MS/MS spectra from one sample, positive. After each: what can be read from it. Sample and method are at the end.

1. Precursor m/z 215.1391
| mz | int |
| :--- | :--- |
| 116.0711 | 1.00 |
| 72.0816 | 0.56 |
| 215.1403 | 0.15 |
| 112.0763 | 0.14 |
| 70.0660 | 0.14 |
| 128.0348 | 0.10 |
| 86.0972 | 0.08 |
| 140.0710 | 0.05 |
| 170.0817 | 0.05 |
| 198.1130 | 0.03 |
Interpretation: C10H18N2O3, [M+H]+: Valylproline or an isomer (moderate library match). CC(C)C(N)C(=O)N1CCCC1C(=O)O. Class: Organic acids and derivatives / Carboxylic acids and derivatives. Elutes at 5.3 min.
Annotated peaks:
  215.1403 C10H19N2O3+ precursor
  170.0817 C8H12NO3+ loss of C2H7N
  116.0711 C5H10NO2+ loss of C5H9NO
  86.0972 C5H12N+
  72.0816 C4H10N+
  70.0660 C4H8N+

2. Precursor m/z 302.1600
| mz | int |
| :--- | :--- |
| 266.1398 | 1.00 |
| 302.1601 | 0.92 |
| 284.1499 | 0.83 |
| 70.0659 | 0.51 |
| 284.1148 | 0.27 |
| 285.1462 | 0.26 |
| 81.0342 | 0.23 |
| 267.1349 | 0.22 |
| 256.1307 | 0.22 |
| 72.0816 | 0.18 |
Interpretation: Ion formula C14H24NO6+; adduct and structure open. (p = 0.98). Elutes at 5.3 min.
Annotated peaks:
  302.1601 C14H24NO6+ precursor
  284.1499 C14H22NO5+ loss of H2O
  266.1398 C14H20NO4+ loss of 2 H2O
  81.0342 C5H5O+
  72.0816 C4H10N+
  70.0659 C4H8N+

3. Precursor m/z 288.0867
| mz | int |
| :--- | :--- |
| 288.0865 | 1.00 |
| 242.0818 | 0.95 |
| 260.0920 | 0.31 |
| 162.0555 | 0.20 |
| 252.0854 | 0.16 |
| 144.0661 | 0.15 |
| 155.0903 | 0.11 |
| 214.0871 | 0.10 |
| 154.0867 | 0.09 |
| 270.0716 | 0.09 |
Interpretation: Ion formula C15H14NO5+; adduct and structure open. (p = 1.00). Elutes at 5.3 min.
Annotated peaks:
  288.0865 C15H14NO5+ precursor
  260.0920 C14H14NO4+ loss of CO
  242.0818 C14H12NO3+ loss of CH2O2
  214.0871 C13H12NO2+ loss of C2H2O3
  162.0555 C9H8NO2+

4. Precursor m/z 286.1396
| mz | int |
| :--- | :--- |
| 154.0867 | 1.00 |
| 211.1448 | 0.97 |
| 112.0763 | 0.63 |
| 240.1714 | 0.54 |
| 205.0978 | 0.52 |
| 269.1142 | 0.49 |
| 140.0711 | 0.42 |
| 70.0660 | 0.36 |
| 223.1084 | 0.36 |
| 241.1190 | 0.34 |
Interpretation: C12H20N3O5+; most likely C12H19N3O5 as [M+H]+. No structure assigned. (p = 0.83). Elutes at 5.3 min.
Annotated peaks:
  269.1142 C12H17N2O5+ loss of NH3
  241.1190 C11H17N2O4+ loss of CH3NO
  223.1084 C11H15N2O3+ loss of CH5NO2
  211.1448 C11H19N2O2+ loss of CHNO3
  205.0978 C11H13N2O2+ loss of CH7NO3
  154.0867 C8H12NO2+
  140.0711 C7H10NO2+
  112.0763 C6H10NO+
  70.0660 C4H8N+
Candidates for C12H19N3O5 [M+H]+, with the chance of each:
  CC(=O)N1CCCC1C(=O)NC(CCC(N)=O)C(=O)O (in silico): 0.07
  CC(=O)N1CCCC(C(=O)NC(CC(N)=O)C(=O)O)C1: 0.06
  not listed: 0.87

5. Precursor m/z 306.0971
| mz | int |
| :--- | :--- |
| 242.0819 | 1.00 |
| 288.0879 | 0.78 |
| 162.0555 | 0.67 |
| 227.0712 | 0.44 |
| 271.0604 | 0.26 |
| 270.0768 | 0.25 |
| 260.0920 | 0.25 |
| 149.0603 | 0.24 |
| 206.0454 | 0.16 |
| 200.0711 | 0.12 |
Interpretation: C15H16NO6+; most likely C15H15NO6 as [M+H]+. No structure assigned. (p = 0.97). Elutes at 5.3 min.
Annotated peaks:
  288.0879 C15H14NO5+ loss of H2O
  271.0604 C15H11O5+ loss of H2O + NH3
  270.0768 C15H12NO4+ loss of 2 H2O
  260.0920 C14H14NO4+ loss of CH2O2
  242.0819 C14H12NO3+ loss of CH2O2 + H2O
  227.0712 C14H11O3+ loss of CH5NO3
  206.0454 C10H8NO4+
  200.0711 C12H10NO2+
  162.0555 C9H8NO2+
  149.0603 C9H9O2+

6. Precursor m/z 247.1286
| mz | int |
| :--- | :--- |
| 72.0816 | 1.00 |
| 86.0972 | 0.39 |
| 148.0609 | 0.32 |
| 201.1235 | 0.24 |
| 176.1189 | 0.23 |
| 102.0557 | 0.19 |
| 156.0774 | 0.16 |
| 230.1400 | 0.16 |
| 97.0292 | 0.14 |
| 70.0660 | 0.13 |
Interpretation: C10H19N2O5+; most likely C10H18N2O5 as [M+H]+. No structure assigned. Likely class: Carboxylic acids and derivatives. (p = 0.98). Elutes at 5.3 min.
Annotated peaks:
  201.1235 C9H17N2O3+ loss of CH2O2
  148.0609 C5H10NO4+ loss of C5H9NO
  102.0557 C4H8NO2+
  97.0292 C5H5O2+
  86.0972 C5H12N+
  72.0816 C4H10N+
  70.0660 C4H8N+

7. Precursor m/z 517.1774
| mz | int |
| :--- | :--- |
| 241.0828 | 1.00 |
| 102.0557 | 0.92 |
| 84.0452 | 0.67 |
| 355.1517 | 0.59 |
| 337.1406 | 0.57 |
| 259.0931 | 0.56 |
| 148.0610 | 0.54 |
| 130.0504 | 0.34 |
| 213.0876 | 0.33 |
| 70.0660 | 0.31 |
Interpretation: Ion formula C20H29N4O12+; adduct and structure open. (p = 0.99). Elutes at 5.4 min.
Annotated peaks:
  355.1517 C16H23N2O7+
  337.1406 C16H21N2O6+
  259.0931 C10H15N2O6+
  241.0828 C10H13N2O5+
  213.0876 C9H13N2O4+
  148.0610 C5H10NO4+
  130.0504 C5H8NO3+
  102.0557 C4H8NO2+
  84.0452 C4H6NO+
  70.0660 C4H8N+

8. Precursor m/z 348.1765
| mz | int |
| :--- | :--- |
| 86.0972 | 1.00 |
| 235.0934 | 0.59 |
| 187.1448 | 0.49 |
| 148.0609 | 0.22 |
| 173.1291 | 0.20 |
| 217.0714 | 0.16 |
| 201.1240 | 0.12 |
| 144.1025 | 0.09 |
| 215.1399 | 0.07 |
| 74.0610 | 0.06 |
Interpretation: C14H26N3O7+; most likely C14H25N3O7 as [M+H]+. No structure assigned. Likely class: Polypeptides. (p = 0.96). Elutes at 5.4 min.
Annotated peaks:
  235.0934 C8H15N2O6+
  217.0714 C9H13O6+
  215.1399 C10H19N2O3+
  201.1240 C9H17N2O3+
  187.1448 C9H19N2O2+
  173.1291 C8H17N2O2+
  148.0609 C5H10NO4+
  144.1025 C7H14NO2+
  86.0972 C5H12N+
  74.0610 C3H8NO+
Candidates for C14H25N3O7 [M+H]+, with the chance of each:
  Ile-Thr-Asp, CCC(C)C(N)C(=O)NC(C(=O)NC(CC(=O)O)C(=O)O)C(C)O: 0.10
  Leu-Thr-Asp, CC(C)CC(N)C(=O)NC(C(=O)NC(CC(=O)O)C(=O)O)C(C)O: 0.07
  not listed: 0.83

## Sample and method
Source given for the study: cereal vinegar sediment (food)
Acquired on: Q Exactive HF-X
Sample metadata: extract: 80% methanol; method: positive mode, HSS T3, Q Exactive HF-X; material: cereal vinegar sediment
Project: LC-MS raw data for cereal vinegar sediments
